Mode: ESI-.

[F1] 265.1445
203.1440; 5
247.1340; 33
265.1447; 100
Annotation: C15H21O4-; most likely C15H22O4 as [M-H]-. No structure assigned. (p = 0.95).
Fragment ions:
  203.1440 C14H19O- loss of CH2O3
  247.1340 C15H19O3- loss of H2O
  265.1447 C15H21O4- precursor

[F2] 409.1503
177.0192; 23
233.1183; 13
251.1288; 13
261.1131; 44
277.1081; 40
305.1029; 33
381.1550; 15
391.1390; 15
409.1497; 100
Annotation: The ion is C20H25O9-. (p = 0.99).
Fragment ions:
  177.0192 C9H5O4-
  233.1183 C14H17O3-
  251.1288 C14H19O4-
  261.1131 C15H17O4-
  277.1081 C15H17O5-
  305.1029 C16H17O6-
  381.1550 C19H25O8- loss of CO
  391.1390 C20H23O8- loss of H2O
  409.1497 C20H25O9- precursor

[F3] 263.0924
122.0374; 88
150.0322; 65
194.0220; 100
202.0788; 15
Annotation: C14H15O5-; most likely C14H16O5 as [M-H]-. No structure assigned. (p = 0.99).
Structure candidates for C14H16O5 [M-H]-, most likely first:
  CC(C)=CCOc1c(C)c(O)c2c(c1O)COC2=O (in silico) (0.08)
  CC(C)=CCOc1cc2c(c(O)c1C)C(=O)OC2O (in silico) (0.03)
  something else (0.89)
Fragment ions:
  122.0374 C7H6O2-•
  150.0322 C8H6O3-•
  194.0220 C9H6O5-•

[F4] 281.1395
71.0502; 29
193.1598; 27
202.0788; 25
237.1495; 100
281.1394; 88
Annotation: C15H21O5-; most likely C15H22O5 as [M-H]-. No structure assigned. (p = 0.93).
Structure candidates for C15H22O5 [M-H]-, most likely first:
  CCCCC(C)CCCC1=C(O)C(=CC(=O)O)OC1=O (0.21)
  CC(C)COCC1CC2(CC(C)C(=O)CC2=O)C(=O)O1 (0.03)
  aspergilloid E, C=C1CCC(C(C)C)C(C=C(CC(=O)O)C(=O)O)C1O (0.03)
  something else (0.73)
Fragment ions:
  71.0502 C4H7O-
  193.1598 C13H21O- loss of C2O4
  237.1495 C14H21O3- loss of CO2
  281.1394 C15H21O5- precursor

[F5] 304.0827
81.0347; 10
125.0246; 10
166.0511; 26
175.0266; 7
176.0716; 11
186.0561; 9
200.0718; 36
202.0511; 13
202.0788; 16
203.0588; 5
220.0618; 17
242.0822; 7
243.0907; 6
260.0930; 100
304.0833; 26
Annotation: C15H14NO6-; most likely C15H15NO6 as [M-H]-. No structure assigned. (p = 0.93).
Fragment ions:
  81.0347 C5H5O-
  125.0246 C6H5O3-
  166.0511 C8H8NO3-
  176.0716 C10H10NO2-
  186.0561 C11H8NO2-
  200.0718 C12H10NO2-
  202.0511 C11H8NO3-
  220.0618 C11H10NO4- loss of C4H4O2
  242.0822 C14H12NO3- loss of CH2O3
  260.0930 C14H14NO4- loss of CO2
  304.0833 C15H14NO6- precursor

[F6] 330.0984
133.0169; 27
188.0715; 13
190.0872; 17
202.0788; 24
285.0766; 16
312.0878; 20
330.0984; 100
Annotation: The ion is C17H16NO6-. (p = 0.92).
Structure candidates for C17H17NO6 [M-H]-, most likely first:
  CN1CCC2=CC(O)C3OC(=O)c4cc5c(cc4C3(O)C21)OCO5 (0.11)
  something else (0.89)
Fragment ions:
  188.0715 C11H10NO2-
  190.0872 C11H12NO2-
  285.0766 C16H13O5- loss of CH3NO
  312.0878 C17H14NO5- loss of H2O
  330.0984 C17H16NO6- precursor

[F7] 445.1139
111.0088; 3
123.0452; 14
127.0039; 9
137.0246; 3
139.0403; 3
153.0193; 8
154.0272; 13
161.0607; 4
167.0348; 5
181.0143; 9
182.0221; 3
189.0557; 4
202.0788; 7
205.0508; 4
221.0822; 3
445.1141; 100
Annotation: Best ion formula, uncertain: C22H21O10-. (p = 0.57).
Fragment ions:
  111.0088 C5H3O3-
  123.0452 C7H7O2-
  127.0039 C5H3O4-
  137.0246 C7H5O3-
  139.0403 C7H7O3-
  153.0193 C7H5O4-
  154.0272 C7H6O4-•
  161.0607 C10H9O2-
  167.0348 C8H7O4-
  181.0143 C8H5O5-
  182.0221 C8H6O5-•
  189.0557 C11H9O3-
  205.0508 C11H9O4-
  221.0822 C12H13O4-
  445.1141 C22H21O10- precursor

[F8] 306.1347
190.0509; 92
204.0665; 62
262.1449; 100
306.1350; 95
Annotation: C16H20NO5-; most likely C16H21NO5 as [M-H]-. No structure assigned. (p = 0.93).
Fragment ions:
  190.0509 C10H8NO3-
  204.0665 C11H10NO3-
  262.1449 C15H20NO3- loss of CO2
  306.1350 C16H20NO5- precursor

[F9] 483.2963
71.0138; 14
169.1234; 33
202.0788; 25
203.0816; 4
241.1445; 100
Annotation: The ion is C26H43O8-. (p = 0.99).
Fragment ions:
  71.0138 C3H3O2-
  169.1234 C10H17O2-
  241.1445 C13H21O4-

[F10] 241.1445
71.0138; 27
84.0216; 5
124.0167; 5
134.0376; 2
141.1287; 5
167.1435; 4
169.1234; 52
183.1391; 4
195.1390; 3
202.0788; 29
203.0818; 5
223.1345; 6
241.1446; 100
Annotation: The ion is C13H21O4-. (p = 1.00).
Fragment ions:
  71.0138 C3H3O2-
  141.1287 C9H17O-
  167.1435 C11H19O- loss of C2H2O3
  169.1234 C10H17O2- loss of C3H4O2
  183.1391 C11H19O2- loss of C2H2O2
  195.1390 C12H19O2- loss of CH2O2
  223.1345 C13H19O3- loss of H2O
  241.1446 C13H21O4- precursor

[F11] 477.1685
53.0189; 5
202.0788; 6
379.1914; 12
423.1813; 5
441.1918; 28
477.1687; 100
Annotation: The ion is C25H30ClO7-. (p = 0.94).
Fragment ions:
  379.1914 C24H27O4- loss of CH3ClO3
  423.1813 C25H27O6- loss of H3ClO
  441.1918 C25H29O7- loss of HCl
  477.1687 C25H30ClO7- precursor

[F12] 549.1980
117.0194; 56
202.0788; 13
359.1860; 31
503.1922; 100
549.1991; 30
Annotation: The ion is C27H33O12-. (p = 0.99).
Fragment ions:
  117.0194 C4H5O4-
  359.1860 C21H27O5-
  503.1922 C26H31O10- loss of CH2O2
  549.1991 C27H33O12- precursor

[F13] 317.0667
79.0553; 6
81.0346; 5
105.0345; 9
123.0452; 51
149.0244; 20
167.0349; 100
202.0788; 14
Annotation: The ion is C16H13O7-. Likely class: Depsides and depsidones. (p = 1.00).
Fragment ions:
  79.0553 C6H7-
  81.0346 C5H5O-
  105.0345 C7H5O-
  123.0452 C7H7O2-
  149.0244 C8H5O3-
  167.0349 C8H7O4-

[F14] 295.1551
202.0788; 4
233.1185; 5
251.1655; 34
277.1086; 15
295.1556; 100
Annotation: C16H23O5-; most likely C16H24O5 as [M-H]-. No structure assigned. (p = 0.91).
Fragment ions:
  233.1185 C14H17O3- loss of C2H6O2
  251.1655 C15H23O3- loss of CO2
  295.1556 C16H23O5- precursor

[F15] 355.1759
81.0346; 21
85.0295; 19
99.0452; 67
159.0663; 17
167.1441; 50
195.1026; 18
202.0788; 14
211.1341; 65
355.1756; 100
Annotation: Best ion formula, uncertain: C18H27O7-. (p = 0.69).
Fragment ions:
  81.0346 C5H5O-
  85.0295 C4H5O2-
  99.0452 C5H7O2-
  159.0663 C7H11O4-
  167.1441 C11H19O-
  195.1026 C11H15O3-
  211.1341 C12H19O3-
  355.1756 C18H27O7- precursor

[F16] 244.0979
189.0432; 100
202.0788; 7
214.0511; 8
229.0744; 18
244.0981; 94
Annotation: C14H14NO3-; most likely C14H15NO3 as [M-H]-. No structure assigned. (p = 0.99).
Fragment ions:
  189.0432 C10H7NO3-•
  214.0511 C12H8NO3- loss of C2H6
  229.0744 C13H11NO3-•
  244.0981 C14H14NO3- precursor

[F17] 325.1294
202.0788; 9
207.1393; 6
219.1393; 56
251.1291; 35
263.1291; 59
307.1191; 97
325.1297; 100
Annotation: C16H21O7-; most likely C16H22O7 as [M-H]-. No structure assigned. (p = 0.98).
Fragment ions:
  207.1393 C13H19O2-
  219.1393 C14H19O2-
  251.1291 C14H19O4- loss of C2H2O3
  263.1291 C15H19O4- loss of CH2O3
  307.1191 C16H19O6- loss of H2O
  325.1297 C16H21O7- precursor

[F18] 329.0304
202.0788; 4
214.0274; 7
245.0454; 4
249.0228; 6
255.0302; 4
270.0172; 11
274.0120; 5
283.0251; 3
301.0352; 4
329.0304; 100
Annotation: The ion is C16H9O8-. (p = 0.99).
Fragment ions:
  245.0454 C13H9O5- loss of C3O3
  301.0352 C15H9O7- loss of CO
  329.0304 C16H9O8- precursor
